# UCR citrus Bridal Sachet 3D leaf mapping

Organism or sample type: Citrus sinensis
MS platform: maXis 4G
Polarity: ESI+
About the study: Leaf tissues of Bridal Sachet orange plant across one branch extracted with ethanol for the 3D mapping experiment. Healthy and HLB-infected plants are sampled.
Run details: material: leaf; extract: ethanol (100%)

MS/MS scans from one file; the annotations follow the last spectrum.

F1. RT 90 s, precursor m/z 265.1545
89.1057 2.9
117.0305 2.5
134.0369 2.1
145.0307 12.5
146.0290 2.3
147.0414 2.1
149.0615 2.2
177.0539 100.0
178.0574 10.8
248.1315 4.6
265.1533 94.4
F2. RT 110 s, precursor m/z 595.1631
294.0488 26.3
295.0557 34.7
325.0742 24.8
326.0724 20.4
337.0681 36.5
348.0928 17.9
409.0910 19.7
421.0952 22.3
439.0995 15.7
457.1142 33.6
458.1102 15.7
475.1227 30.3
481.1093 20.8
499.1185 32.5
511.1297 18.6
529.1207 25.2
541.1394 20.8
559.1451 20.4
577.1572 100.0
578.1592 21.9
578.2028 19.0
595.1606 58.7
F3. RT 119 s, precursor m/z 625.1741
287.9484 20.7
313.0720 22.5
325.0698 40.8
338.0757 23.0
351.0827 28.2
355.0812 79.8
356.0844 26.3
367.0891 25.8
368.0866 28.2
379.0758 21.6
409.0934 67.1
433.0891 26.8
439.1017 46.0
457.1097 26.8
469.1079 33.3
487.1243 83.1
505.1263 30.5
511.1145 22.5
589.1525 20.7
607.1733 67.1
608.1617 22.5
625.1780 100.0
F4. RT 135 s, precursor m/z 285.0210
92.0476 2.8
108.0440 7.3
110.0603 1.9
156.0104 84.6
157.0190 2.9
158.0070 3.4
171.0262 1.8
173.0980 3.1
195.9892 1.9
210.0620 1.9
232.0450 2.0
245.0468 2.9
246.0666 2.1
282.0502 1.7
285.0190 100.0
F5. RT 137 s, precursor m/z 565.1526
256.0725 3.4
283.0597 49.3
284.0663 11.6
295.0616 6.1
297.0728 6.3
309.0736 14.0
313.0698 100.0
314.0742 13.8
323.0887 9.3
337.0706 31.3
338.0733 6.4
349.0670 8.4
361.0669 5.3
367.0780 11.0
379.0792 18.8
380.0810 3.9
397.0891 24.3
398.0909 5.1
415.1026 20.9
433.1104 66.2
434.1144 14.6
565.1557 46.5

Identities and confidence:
F1 (265.1545): Putatively Feruloylputrescine (C14H20N2O3, [M+H]+): COc1cc(C=CC(=O)NCCCCN)ccc1O.
Peak formulas, by exact mass: 89.1057 C4H13N2+; 117.0305 C3H5N2O3+; 177.0539 C10H9O3+ feruloyl acylium; 265.1533 precursor
F2 (595.1631): Composition C27H31O15+; not identified further.
Peak formulas, by exact mass: 325.0742 C11H17O11+; 337.0681 C19H13O6+; 421.0952 C16H21O13+; 475.1227 C23H23O11+; 481.1093 C25H21O10+; 499.1185 C25H23O11+ (loss of C2H8O4); 529.1207 C22H25O15+ (loss of C5H6); 559.1451 C27H27O13+ (loss of 2 H2O); 577.1572 C27H29O14+ (loss of H2O); 595.1606 precursor
F3 (625.1741): Composition C28H33O16+; not identified further.
Peak formulas, by exact mass: 313.0720 C17H13O6+; 325.0698 C18H13O6+; 351.0827 C20H15O6+; 355.0812 C19H15O7+; 367.0891 C13H19O12+; 409.0934 C15H21O13+; 457.1097 C23H21O10+; 589.1525 C28H29O14+ (loss of 2 H2O); 625.1780 precursor
F4 (285.0210): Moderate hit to Sulfachloropyridazine, Nc1ccc(S(=O)(=O)Nc2ccc(Cl)nn2)cc1; C10H9ClN4O2S as [M+H]+. The formula is firmer than the structure. Could also be Sulfaclozine (Nc1ccc(S(=O)(=O)Nc2cncc(Cl)n2)cc1).
Peak formulas, by exact mass: 92.0476 C6H6N+; 108.0440 C6H6NO+; 110.0603 C6H8NO+; 156.0104 C6H6NO2S+; 285.0190 precursor
F5 (565.1526): Composition C26H29O14+; not identified further.
Peak formulas, by exact mass: 283.0597 C16H11O5+; 295.0616 C17H11O5+; 297.0728 C17H13O5+; 309.0736 C18H13O5+; 313.0698 C17H13O6+; 323.0887 C19H15O5+; 337.0706 C19H13O6+; 367.0780 C20H15O7+; 397.0891 C21H17O8+; 433.1104 C21H21O10+; 565.1557 precursor
